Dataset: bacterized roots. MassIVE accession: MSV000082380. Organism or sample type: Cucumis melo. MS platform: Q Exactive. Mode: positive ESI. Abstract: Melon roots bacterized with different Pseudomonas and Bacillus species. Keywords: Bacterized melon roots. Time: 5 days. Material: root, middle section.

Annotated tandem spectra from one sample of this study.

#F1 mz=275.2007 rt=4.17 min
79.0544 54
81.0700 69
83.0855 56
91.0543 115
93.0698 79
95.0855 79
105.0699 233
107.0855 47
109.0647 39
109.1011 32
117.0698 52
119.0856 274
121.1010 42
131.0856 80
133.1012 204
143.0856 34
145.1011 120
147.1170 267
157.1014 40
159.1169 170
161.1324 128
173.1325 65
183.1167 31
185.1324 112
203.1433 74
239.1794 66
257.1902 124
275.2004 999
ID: Ion formula C18H27O2+; adduct and structure open. Likely class: Fatty Acyls. (p = 1.00).
Peak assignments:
m/z 79.0544 C6H7+
m/z 81.0700 C6H9+
m/z 83.0855 C6H11+
m/z 91.0543 C7H7+
m/z 93.0698 C7H9+
m/z 95.0855 C7H11+
m/z 105.0699 C8H9+
m/z 107.0855 C8H11+
m/z 109.0647 C7H9O+
m/z 109.1011 C8H13+
m/z 117.0698 C9H9+
m/z 119.0856 C9H11+
m/z 131.0856 C10H11+
m/z 133.1012 C10H13+
m/z 143.0856 C11H11+
m/z 145.1011 C11H13+
m/z 147.1170 C11H15+
m/z 157.1014 C12H13+
m/z 159.1169 C12H15+
m/z 161.1324 C12H17+
m/z 173.1325 C13H17+
m/z 185.1324 C14H17+
m/z 203.1433 C14H19O+
m/z 239.1794 C18H23+
m/z 257.1902 C18H25O+
m/z 275.2004 precursor

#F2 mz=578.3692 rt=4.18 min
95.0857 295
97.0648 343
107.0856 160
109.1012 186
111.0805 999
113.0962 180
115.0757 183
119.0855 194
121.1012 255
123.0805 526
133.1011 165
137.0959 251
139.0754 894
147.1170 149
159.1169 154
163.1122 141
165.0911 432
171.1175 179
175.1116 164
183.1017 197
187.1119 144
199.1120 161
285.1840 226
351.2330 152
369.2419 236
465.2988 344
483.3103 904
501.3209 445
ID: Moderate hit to Cucurbitacin q1, CC(=O)OC(C)(C)C=CC(=O)C(C)(O)C1C(O)CC2(C)C3CC=C4C(CC(O)C(O)C4(C)C)C3(C)C(=O)CC12C; C32H48O8 as [M+NH4]+. The formula is firmer than the structure.
Peak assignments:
m/z 95.0857 C7H11+
m/z 97.0648 C6H9O+
m/z 107.0856 C8H11+
m/z 109.1012 C8H13+
m/z 111.0805 C7H11O+
m/z 119.0855 C9H11+
m/z 123.0805 C8H11O+
m/z 133.1011 C10H13+
m/z 137.0959 C9H13O+
m/z 139.0754 C8H11O2+
m/z 159.1169 C12H15+
m/z 171.1175 C13H15+
m/z 465.2988 C30H41O4+
m/z 483.3103 C30H43O5+
m/z 501.3209 C30H45O6+

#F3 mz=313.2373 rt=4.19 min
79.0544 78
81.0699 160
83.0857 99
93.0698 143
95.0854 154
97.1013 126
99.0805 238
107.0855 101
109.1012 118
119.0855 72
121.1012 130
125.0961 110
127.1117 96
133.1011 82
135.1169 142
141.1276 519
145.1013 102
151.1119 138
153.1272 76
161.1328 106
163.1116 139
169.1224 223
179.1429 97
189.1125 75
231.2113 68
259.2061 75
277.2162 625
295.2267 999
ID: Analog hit: FA 18:2;O | [M+H]+ | delta +15.9949 | +O. Likely C18H32O4, observed as [M+H]+. The scaffold is a hypothesis.
Peak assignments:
m/z 79.0544 C6H7+
m/z 81.0699 C6H9+
m/z 83.0857 C6H11+
m/z 93.0698 C7H9+
m/z 95.0854 C7H11+
m/z 97.1013 C7H13+
m/z 99.0805 C6H11O+
m/z 107.0855 C8H11+
m/z 109.1012 C8H13+
m/z 119.0855 C9H11+
m/z 125.0961 C8H13O+
m/z 127.1117 C8H15O+
m/z 133.1011 C10H13+
m/z 135.1169 C10H15+
m/z 145.1013 C11H13+
m/z 151.1119 C10H15O+
m/z 153.1272 C10H17O+
m/z 161.1328 C12H17+
m/z 163.1116 C11H15O+
m/z 169.1224 C10H17O2+
m/z 179.1429 C12H19O+
m/z 259.2061 C18H27O+
m/z 277.2162 C18H29O2+
m/z 295.2267 C18H31O3+

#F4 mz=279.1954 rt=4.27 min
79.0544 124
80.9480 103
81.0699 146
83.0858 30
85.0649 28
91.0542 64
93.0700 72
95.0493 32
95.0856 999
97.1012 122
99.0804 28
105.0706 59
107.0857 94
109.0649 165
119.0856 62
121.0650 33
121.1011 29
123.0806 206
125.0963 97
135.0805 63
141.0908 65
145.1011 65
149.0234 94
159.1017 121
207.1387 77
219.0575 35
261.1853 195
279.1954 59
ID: Ion formula C17H27O3+; adduct and structure open. (p = 1.00).
Peak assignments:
m/z 79.0544 C6H7+
m/z 81.0699 C6H9+
m/z 91.0542 C7H7+
m/z 93.0700 C7H9+
m/z 95.0856 C7H11+
m/z 97.1012 C7H13+
m/z 105.0706 C8H9+
m/z 107.0857 C8H11+
m/z 109.0649 C7H9O+
m/z 119.0856 C9H11+
m/z 123.0806 C8H11O+
m/z 125.0963 C8H13O+
m/z 135.0805 C9H11O+
m/z 141.0908 C8H13O2+
m/z 145.1011 C11H13+
m/z 159.1017 C8H15O3+
m/z 207.1387 C13H19O2+
m/z 261.1853 C17H25O2+
m/z 279.1954 precursor

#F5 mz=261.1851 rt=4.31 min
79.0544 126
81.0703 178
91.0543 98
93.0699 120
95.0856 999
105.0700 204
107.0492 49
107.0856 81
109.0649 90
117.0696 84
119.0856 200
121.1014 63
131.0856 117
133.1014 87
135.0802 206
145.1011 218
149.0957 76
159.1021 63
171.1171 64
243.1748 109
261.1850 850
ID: Ion formula C17H25O2+; adduct and structure open. (p = 1.00) Co-elutes with F4, which gives this ion as a fragment: possibly formed in the source.
Peak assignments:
m/z 79.0544 C6H7+
m/z 81.0703 C6H9+
m/z 91.0543 C7H7+
m/z 93.0699 C7H9+
m/z 95.0856 C7H11+
m/z 105.0700 C8H9+
m/z 107.0492 C7H7O+
m/z 107.0856 C8H11+
m/z 109.0649 C7H9O+
m/z 117.0696 C9H9+
m/z 119.0856 C9H11+
m/z 131.0856 C10H11+
m/z 133.1014 C10H13+
m/z 135.0802 C9H11O+
m/z 145.1011 C11H13+
m/z 149.0957 C10H13O+
m/z 171.1171 C13H15+
m/z 243.1748 C17H23O+
m/z 261.1850 precursor

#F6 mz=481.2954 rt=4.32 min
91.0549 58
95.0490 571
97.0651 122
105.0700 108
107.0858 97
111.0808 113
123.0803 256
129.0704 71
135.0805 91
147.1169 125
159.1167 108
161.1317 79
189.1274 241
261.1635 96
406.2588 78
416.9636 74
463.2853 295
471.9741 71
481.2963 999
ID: Ion formula C30H41O5+; adduct and structure open. Likely class: Steroids and steroid derivatives. (p = 1.00).
Peak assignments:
m/z 91.0549 C7H7+
m/z 95.0490 C6H7O+
m/z 97.0651 C6H9O+
m/z 105.0700 C8H9+
m/z 107.0858 C8H11+
m/z 111.0808 C7H11O+
m/z 123.0803 C8H11O+
m/z 129.0704 C10H9+
m/z 135.0805 C9H11O+
m/z 147.1169 C11H15+
m/z 159.1167 C12H15+
m/z 161.1317 C12H17+
m/z 189.1274 C13H17O+
m/z 261.1635 C20H21+
m/z 463.2853 C30H39O4+
m/z 481.2963 precursor

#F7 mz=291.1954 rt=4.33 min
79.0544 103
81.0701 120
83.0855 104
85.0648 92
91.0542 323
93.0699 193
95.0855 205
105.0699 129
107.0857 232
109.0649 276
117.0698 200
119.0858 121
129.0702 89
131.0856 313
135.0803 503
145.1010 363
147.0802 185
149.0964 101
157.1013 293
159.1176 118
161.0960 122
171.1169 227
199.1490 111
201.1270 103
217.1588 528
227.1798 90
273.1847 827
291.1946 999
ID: Ion formula C18H27O3+; adduct and structure open. (p = 1.00).
Peak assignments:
m/z 79.0544 C6H7+
m/z 81.0701 C6H9+
m/z 83.0855 C6H11+
m/z 85.0648 C5H9O+
m/z 91.0542 C7H7+
m/z 93.0699 C7H9+
m/z 95.0855 C7H11+
m/z 105.0699 C8H9+
m/z 107.0857 C8H11+
m/z 109.0649 C7H9O+
m/z 117.0698 C9H9+
m/z 119.0858 C9H11+
m/z 129.0702 C10H9+
m/z 131.0856 C10H11+
m/z 135.0803 C9H11O+
m/z 145.1010 C11H13+
m/z 147.0802 C10H11O+
m/z 149.0964 C10H13O+
m/z 157.1013 C12H13+
m/z 159.1176 C12H15+
m/z 161.0960 C11H13O+
m/z 171.1169 C13H15+
m/z 199.1490 C15H19+
m/z 201.1270 C14H17O+
m/z 217.1588 C15H21O+
m/z 227.1798 C17H23+
m/z 273.1847 C18H25O2+
m/z 291.1946 precursor

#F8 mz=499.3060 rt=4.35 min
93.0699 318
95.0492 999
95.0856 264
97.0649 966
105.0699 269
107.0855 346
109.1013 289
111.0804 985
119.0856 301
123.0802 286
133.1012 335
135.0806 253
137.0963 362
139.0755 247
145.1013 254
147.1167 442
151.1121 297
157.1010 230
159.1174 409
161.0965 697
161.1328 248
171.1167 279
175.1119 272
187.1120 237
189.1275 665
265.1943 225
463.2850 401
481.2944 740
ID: Ion formula C30H43O6+; adduct and structure open. Likely class: Steroids and steroid derivatives. (p = 1.00).
Peak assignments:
m/z 93.0699 C7H9+
m/z 95.0492 C6H7O+
m/z 95.0856 C7H11+
m/z 97.0649 C6H9O+
m/z 105.0699 C8H9+
m/z 107.0855 C8H11+
m/z 109.1013 C8H13+
m/z 111.0804 C7H11O+
m/z 119.0856 C9H11+
m/z 123.0802 C8H11O+
m/z 133.1012 C10H13+
m/z 135.0806 C9H11O+
m/z 137.0963 C9H13O+
m/z 139.0755 C8H11O2+
m/z 145.1013 C11H13+
m/z 147.1167 C11H15+
m/z 151.1121 C10H15O+
m/z 157.1010 C12H13+
m/z 159.1174 C12H15+
m/z 161.0965 C11H13O+
m/z 161.1328 C12H17+
m/z 171.1167 C13H15+
m/z 175.1119 C12H15O+
m/z 187.1120 C13H15O+
m/z 189.1275 C13H17O+
m/z 265.1943 C20H25+
m/z 463.2850 C30H39O4+
m/z 481.2944 C30H41O5+

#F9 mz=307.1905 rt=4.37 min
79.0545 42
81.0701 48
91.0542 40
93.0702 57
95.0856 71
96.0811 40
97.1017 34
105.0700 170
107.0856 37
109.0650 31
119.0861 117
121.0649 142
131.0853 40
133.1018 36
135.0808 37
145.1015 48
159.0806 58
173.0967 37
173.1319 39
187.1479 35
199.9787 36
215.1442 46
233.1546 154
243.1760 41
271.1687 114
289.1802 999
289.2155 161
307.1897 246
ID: Ion formula C18H27O4+; adduct and structure open. (p = 0.99).
Peak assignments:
m/z 79.0545 C6H7+
m/z 81.0701 C6H9+
m/z 91.0542 C7H7+
m/z 93.0702 C7H9+
m/z 95.0856 C7H11+
m/z 105.0700 C8H9+
m/z 119.0861 C9H11+
m/z 121.0649 C8H9O+
m/z 131.0853 C10H11+
m/z 145.1015 C11H13+
m/z 159.0806 C11H11O+
m/z 215.1442 C15H19O+
m/z 233.1546 C15H21O2+
m/z 271.1687 C18H23O2+
m/z 289.1802 C18H25O3+
m/z 307.1897 precursor

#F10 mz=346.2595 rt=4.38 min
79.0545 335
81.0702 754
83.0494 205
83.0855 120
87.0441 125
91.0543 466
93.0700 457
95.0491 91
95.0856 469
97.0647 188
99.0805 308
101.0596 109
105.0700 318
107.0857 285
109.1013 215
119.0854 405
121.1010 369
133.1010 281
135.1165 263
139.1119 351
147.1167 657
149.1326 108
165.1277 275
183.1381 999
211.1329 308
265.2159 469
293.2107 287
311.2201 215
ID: C18H36NO5+; most likely C18H32O5 as [M+NH4]+. No structure assigned. (p = 0.96).
Peak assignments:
m/z 79.0545 C6H7+
m/z 81.0702 C6H9+
m/z 83.0494 C5H7O+
m/z 83.0855 C6H11+
m/z 87.0441 C4H7O2+
m/z 91.0543 C7H7+
m/z 93.0700 C7H9+
m/z 95.0491 C6H7O+
m/z 95.0856 C7H11+
m/z 97.0647 C6H9O+
m/z 99.0805 C6H11O+
m/z 101.0596 C5H9O2+
m/z 105.0700 C8H9+
m/z 107.0857 C8H11+
m/z 109.1013 C8H13+
m/z 119.0854 C9H11+
m/z 133.1010 C10H13+
m/z 135.1165 C10H15+
m/z 139.1119 C9H15O+
m/z 147.1167 C11H15+
m/z 149.1326 C11H17+
m/z 165.1277 C11H17O+
m/z 183.1381 C11H19O2+
m/z 265.2159 C17H29O2+
m/z 293.2107 C18H29O3+

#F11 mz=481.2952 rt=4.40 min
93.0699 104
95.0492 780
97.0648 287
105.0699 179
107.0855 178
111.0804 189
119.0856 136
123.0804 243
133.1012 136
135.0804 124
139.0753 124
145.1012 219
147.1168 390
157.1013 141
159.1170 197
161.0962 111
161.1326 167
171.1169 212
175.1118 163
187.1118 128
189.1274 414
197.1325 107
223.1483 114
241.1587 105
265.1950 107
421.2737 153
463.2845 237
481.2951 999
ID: Ion formula C30H41O5+; adduct and structure open. (p = 1.00).
Peak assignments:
m/z 93.0699 C7H9+
m/z 95.0492 C6H7O+
m/z 97.0648 C6H9O+
m/z 105.0699 C8H9+
m/z 107.0855 C8H11+
m/z 111.0804 C7H11O+
m/z 119.0856 C9H11+
m/z 123.0804 C8H11O+
m/z 133.1012 C10H13+
m/z 135.0804 C9H11O+
m/z 139.0753 C8H11O2+
m/z 145.1012 C11H13+
m/z 147.1168 C11H15+
m/z 157.1013 C12H13+
m/z 159.1170 C12H15+
m/z 161.0962 C11H13O+
m/z 161.1326 C12H17+
m/z 171.1169 C13H15+
m/z 175.1118 C12H15O+
m/z 187.1118 C13H15O+
m/z 189.1274 C13H17O+
m/z 197.1325 C15H17+
m/z 223.1483 C17H19+
m/z 241.1587 C17H21O+
m/z 265.1950 C20H25+
m/z 421.2737 C28H37O3+
m/z 463.2845 C30H39O4+
m/z 481.2951 precursor

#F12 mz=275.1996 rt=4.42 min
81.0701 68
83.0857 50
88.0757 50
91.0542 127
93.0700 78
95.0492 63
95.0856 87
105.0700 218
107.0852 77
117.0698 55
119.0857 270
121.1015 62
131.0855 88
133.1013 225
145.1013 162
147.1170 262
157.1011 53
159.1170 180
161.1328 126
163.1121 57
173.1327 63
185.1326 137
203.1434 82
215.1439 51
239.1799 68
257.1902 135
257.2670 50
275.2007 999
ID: Ion formula C18H27O2+; adduct and structure open. (p = 1.00).
Peak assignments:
m/z 81.0701 C6H9+
m/z 83.0857 C6H11+
m/z 91.0542 C7H7+
m/z 93.0700 C7H9+
m/z 95.0492 C6H7O+
m/z 95.0856 C7H11+
m/z 105.0700 C8H9+
m/z 107.0852 C8H11+
m/z 117.0698 C9H9+
m/z 119.0857 C9H11+
m/z 131.0855 C10H11+
m/z 133.1013 C10H13+
m/z 145.1013 C11H13+
m/z 147.1170 C11H15+
m/z 157.1011 C12H13+
m/z 159.1170 C12H15+
m/z 161.1328 C12H17+
m/z 163.1121 C11H15O+
m/z 173.1327 C13H17+
m/z 185.1326 C14H17+
m/z 203.1434 C14H19O+
m/z 215.1439 C15H19O+
m/z 239.1799 C18H23+
m/z 257.1902 C18H25O+
m/z 275.2007 precursor

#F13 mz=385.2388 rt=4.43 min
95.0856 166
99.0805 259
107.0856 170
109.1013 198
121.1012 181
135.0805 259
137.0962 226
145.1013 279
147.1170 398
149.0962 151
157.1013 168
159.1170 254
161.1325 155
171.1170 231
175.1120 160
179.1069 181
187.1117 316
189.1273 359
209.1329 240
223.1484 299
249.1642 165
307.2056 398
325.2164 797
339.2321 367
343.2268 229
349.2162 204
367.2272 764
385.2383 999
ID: Tentative composition C24H33O4+. (p = 0.79).
Peak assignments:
m/z 95.0856 C7H11+
m/z 99.0805 C6H11O+
m/z 107.0856 C8H11+
m/z 109.1013 C8H13+
m/z 135.0805 C9H11O+
m/z 137.0962 C9H13O+
m/z 145.1013 C11H13+
m/z 147.1170 C11H15+
m/z 149.0962 C10H13O+
m/z 157.1013 C12H13+
m/z 159.1170 C12H15+
m/z 161.1325 C12H17+
m/z 171.1170 C13H15+
m/z 175.1120 C12H15O+
m/z 179.1069 C11H15O2+
m/z 187.1117 C13H15O+
m/z 189.1273 C13H17O+
m/z 209.1329 C16H17+
m/z 223.1484 C17H19+
m/z 249.1642 C19H21+
m/z 307.2056 C22H27O+
m/z 325.2164 C22H29O2+
m/z 339.2321 C23H31O2+
m/z 343.2268 C22H31O3+
m/z 349.2162 C24H29O2+
m/z 367.2272 C24H31O3+
m/z 385.2383 precursor

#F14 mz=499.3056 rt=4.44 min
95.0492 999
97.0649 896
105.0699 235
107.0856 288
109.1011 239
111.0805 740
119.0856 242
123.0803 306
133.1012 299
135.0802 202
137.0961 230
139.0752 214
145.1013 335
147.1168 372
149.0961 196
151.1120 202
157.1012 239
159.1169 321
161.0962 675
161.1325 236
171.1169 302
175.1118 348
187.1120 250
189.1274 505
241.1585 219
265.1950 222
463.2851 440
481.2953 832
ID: Ion formula C30H43O6+; adduct and structure open. Likely class: Steroids and steroid derivatives. (p = 1.00).
Peak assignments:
m/z 95.0492 C6H7O+
m/z 97.0649 C6H9O+
m/z 105.0699 C8H9+
m/z 107.0856 C8H11+
m/z 109.1011 C8H13+
m/z 111.0805 C7H11O+
m/z 119.0856 C9H11+
m/z 123.0803 C8H11O+
m/z 133.1012 C10H13+
m/z 135.0802 C9H11O+
m/z 137.0961 C9H13O+
m/z 139.0752 C8H11O2+
m/z 145.1013 C11H13+
m/z 147.1168 C11H15+
m/z 149.0961 C10H13O+
m/z 151.1120 C10H15O+
m/z 157.1012 C12H13+
m/z 159.1169 C12H15+
m/z 161.0962 C11H13O+
m/z 161.1325 C12H17+
m/z 171.1169 C13H15+
m/z 175.1118 C12H15O+
m/z 187.1120 C13H15O+
m/z 189.1274 C13H17O+
m/z 241.1585 C17H21O+
m/z 265.1950 C20H25+
m/z 463.2851 C30H39O4+
m/z 481.2953 C30H41O5+

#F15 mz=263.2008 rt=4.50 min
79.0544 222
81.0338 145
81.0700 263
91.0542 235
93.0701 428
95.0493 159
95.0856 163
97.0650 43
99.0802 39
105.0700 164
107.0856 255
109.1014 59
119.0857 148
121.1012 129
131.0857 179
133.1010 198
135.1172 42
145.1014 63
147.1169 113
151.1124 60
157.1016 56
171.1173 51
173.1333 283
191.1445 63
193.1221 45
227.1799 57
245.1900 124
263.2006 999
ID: Ion formula C17H27O2+; adduct and structure open. (p = 1.00).
Peak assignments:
m/z 79.0544 C6H7+
m/z 81.0338 C5H5O+
m/z 81.0700 C6H9+
m/z 91.0542 C7H7+
m/z 93.0701 C7H9+
m/z 95.0493 C6H7O+
m/z 95.0856 C7H11+
m/z 97.0650 C6H9O+
m/z 99.0802 C6H11O+
m/z 105.0700 C8H9+
m/z 107.0856 C8H11+
m/z 109.1014 C8H13+
m/z 119.0857 C9H11+
m/z 131.0857 C10H11+
m/z 133.1010 C10H13+
m/z 135.1172 C10H15+
m/z 145.1014 C11H13+
m/z 147.1169 C11H15+
m/z 151.1124 C10H15O+
m/z 173.1333 C13H17+
m/z 193.1221 C12H17O2+
m/z 227.1799 C17H23+
m/z 245.1900 C17H25O+
m/z 263.2006 precursor

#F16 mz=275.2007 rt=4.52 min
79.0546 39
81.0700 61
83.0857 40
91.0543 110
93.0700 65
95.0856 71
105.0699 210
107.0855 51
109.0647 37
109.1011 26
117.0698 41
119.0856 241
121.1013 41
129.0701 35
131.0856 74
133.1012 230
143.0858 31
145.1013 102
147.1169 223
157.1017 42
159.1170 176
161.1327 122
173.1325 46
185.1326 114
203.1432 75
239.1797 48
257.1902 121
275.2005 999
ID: Ion formula C18H27O2+; adduct and structure open. Likely class: Fatty Acyls. (p = 1.00).
Peak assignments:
m/z 79.0546 C6H7+
m/z 81.0700 C6H9+
m/z 83.0857 C6H11+
m/z 91.0543 C7H7+
m/z 93.0700 C7H9+
m/z 95.0856 C7H11+
m/z 105.0699 C8H9+
m/z 107.0855 C8H11+
m/z 109.0647 C7H9O+
m/z 109.1011 C8H13+
m/z 117.0698 C9H9+
m/z 119.0856 C9H11+
m/z 129.0701 C10H9+
m/z 131.0856 C10H11+
m/z 133.1012 C10H13+
m/z 143.0858 C11H11+
m/z 145.1013 C11H13+
m/z 147.1169 C11H15+
m/z 157.1017 C12H13+
m/z 159.1170 C12H15+
m/z 161.1327 C12H17+
m/z 173.1325 C13H17+
m/z 185.1326 C14H17+
m/z 203.1432 C14H19O+
m/z 239.1797 C18H23+
m/z 257.1902 C18H25O+
m/z 275.2005 precursor

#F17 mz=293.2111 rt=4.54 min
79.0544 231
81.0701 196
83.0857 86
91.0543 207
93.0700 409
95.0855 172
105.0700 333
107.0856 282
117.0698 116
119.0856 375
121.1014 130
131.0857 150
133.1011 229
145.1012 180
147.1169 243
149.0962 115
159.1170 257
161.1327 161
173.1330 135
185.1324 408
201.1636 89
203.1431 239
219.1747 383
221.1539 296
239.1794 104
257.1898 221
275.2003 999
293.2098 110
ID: Ion formula C18H29O3+; adduct and structure open. (p = 1.00).
Peak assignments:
m/z 79.0544 C6H7+
m/z 81.0701 C6H9+
m/z 83.0857 C6H11+
m/z 91.0543 C7H7+
m/z 93.0700 C7H9+
m/z 95.0855 C7H11+
m/z 105.0700 C8H9+
m/z 107.0856 C8H11+
m/z 117.0698 C9H9+
m/z 119.0856 C9H11+
m/z 131.0857 C10H11+
m/z 133.1011 C10H13+
m/z 145.1012 C11H13+
m/z 147.1169 C11H15+
m/z 149.0962 C10H13O+
m/z 159.1170 C12H15+
m/z 161.1327 C12H17+
m/z 173.1330 C13H17+
m/z 201.1636 C15H21+
m/z 203.1431 C14H19O+
m/z 219.1747 C15H23O+
m/z 221.1539 C14H21O2+
m/z 239.1794 C18H23+
m/z 257.1898 C18H25O+
m/z 275.2003 C18H27O2+
m/z 293.2098 precursor

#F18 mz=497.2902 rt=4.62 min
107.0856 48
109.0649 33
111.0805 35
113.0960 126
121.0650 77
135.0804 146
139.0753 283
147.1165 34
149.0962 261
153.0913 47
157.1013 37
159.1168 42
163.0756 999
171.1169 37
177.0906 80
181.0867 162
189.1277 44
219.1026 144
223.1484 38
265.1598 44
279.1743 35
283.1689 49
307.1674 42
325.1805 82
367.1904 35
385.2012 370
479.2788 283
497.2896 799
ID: Ion formula C30H41O6+; adduct and structure open. Likely class: Steroids and steroid derivatives. May be an in-source fragment. (p = 1.00).
Peak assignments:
m/z 107.0856 C8H11+
m/z 113.0960 C7H13O+
m/z 121.0650 C8H9O+
m/z 135.0804 C9H11O+
m/z 139.0753 C8H11O2+
m/z 149.0962 C10H13O+
m/z 153.0913 C9H13O2+
m/z 159.1168 C12H15+
m/z 163.0756 C10H11O2+
m/z 177.0906 C11H13O2+
m/z 181.0867 C10H13O3+
m/z 189.1277 C13H17O+
m/z 219.1026 C13H15O3+
m/z 265.1598 C19H21O+
m/z 283.1689 C19H23O2+
m/z 325.1805 C21H25O3+
m/z 385.2012 C23H29O5+
m/z 479.2788 C30H39O5+
m/z 497.2896 precursor

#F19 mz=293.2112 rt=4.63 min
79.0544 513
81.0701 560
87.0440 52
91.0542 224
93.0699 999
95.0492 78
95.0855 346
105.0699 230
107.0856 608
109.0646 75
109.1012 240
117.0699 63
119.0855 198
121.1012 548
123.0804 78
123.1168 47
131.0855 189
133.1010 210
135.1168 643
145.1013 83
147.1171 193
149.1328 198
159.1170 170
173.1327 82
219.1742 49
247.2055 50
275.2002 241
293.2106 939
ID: Ion formula C18H29O3+; adduct and structure open. Likely class: Fatty Acyls. (p = 1.00).
Peak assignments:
m/z 79.0544 C6H7+
m/z 81.0701 C6H9+
m/z 87.0440 C4H7O2+
m/z 91.0542 C7H7+
m/z 93.0699 C7H9+
m/z 95.0492 C6H7O+
m/z 95.0855 C7H11+
m/z 105.0699 C8H9+
m/z 107.0856 C8H11+
m/z 109.0646 C7H9O+
m/z 109.1012 C8H13+
m/z 117.0699 C9H9+
m/z 119.0855 C9H11+
m/z 123.0804 C8H11O+
m/z 123.1168 C9H15+
m/z 131.0855 C10H11+
m/z 133.1010 C10H13+
m/z 135.1168 C10H15+
m/z 145.1013 C11H13+
m/z 147.1171 C11H15+
m/z 149.1328 C11H17+
m/z 159.1170 C12H15+
m/z 173.1327 C13H17+
m/z 219.1742 C15H23O+
m/z 247.2055 C17H27O+
m/z 275.2002 C18H27O2+
m/z 293.2106 precursor

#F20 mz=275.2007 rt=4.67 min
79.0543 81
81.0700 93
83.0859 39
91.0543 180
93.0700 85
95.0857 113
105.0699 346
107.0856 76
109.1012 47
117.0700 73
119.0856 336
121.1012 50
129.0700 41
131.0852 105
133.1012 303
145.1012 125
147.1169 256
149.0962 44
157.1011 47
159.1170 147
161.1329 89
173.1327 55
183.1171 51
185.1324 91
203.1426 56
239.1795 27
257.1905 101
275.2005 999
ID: Ion formula C18H27O2+; adduct and structure open. Likely class: Fatty Acyls. (p = 1.00).
Peak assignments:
m/z 79.0543 C6H7+
m/z 81.0700 C6H9+
m/z 83.0859 C6H11+
m/z 91.0543 C7H7+
m/z 93.0700 C7H9+
m/z 95.0857 C7H11+
m/z 105.0699 C8H9+
m/z 107.0856 C8H11+
m/z 109.1012 C8H13+
m/z 117.0700 C9H9+
m/z 119.0856 C9H11+
m/z 129.0700 C10H9+
m/z 131.0852 C10H11+
m/z 133.1012 C10H13+
m/z 145.1012 C11H13+
m/z 147.1169 C11H15+
m/z 149.0962 C10H13O+
m/z 157.1011 C12H13+
m/z 159.1170 C12H15+
m/z 161.1329 C12H17+
m/z 173.1327 C13H17+
m/z 185.1324 C14H17+
m/z 203.1426 C14H19O+
m/z 239.1795 C18H23+
m/z 257.1905 C18H25O+
m/z 275.2005 precursor

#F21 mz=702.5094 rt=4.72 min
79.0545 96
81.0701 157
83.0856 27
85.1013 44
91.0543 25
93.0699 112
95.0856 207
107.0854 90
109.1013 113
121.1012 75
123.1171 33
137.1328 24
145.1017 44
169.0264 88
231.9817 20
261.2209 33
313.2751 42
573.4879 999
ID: Ion formula C38H73NO8P+; adduct and structure open. Likely class: Glycerophospholipids. (p = 0.99).
Peak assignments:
m/z 79.0545 C6H7+
m/z 81.0701 C6H9+
m/z 85.1013 C6H13+
m/z 93.0699 C7H9+
m/z 95.0856 C7H11+
m/z 107.0854 C8H11+
m/z 109.1013 C8H13+
m/z 145.1017 C11H13+
m/z 169.0264 C4H10O5P+
m/z 313.2751 C19H37O3+
m/z 573.4879 C37H65O4+

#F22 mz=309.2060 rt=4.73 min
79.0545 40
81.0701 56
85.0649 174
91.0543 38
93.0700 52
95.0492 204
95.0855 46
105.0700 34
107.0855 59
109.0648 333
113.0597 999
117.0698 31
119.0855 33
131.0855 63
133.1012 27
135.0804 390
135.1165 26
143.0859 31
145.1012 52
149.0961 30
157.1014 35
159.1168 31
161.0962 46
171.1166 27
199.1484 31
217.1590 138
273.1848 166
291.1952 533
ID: Ion formula C18H29O4+; adduct and structure open. (p = 0.97).
Peak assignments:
m/z 81.0701 C6H9+
m/z 85.0649 C5H9O+
m/z 93.0700 C7H9+
m/z 95.0492 C6H7O+
m/z 95.0855 C7H11+
m/z 107.0855 C8H11+
m/z 109.0648 C7H9O+
m/z 113.0597 C6H9O2+
m/z 131.0855 C10H11+
m/z 135.0804 C9H11O+
m/z 145.1012 C11H13+
m/z 161.0962 C11H13O+
m/z 217.1590 C15H21O+
m/z 273.1848 C18H25O2+
m/z 291.1952 C18H27O3+
Possible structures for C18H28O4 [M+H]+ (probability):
9-L1-PhytoP (LMFA02030005), CCC1=C(C=CC(O)CCCCCCCC(=O)O)CCC1=O, p=0.11
none of these, p=0.89
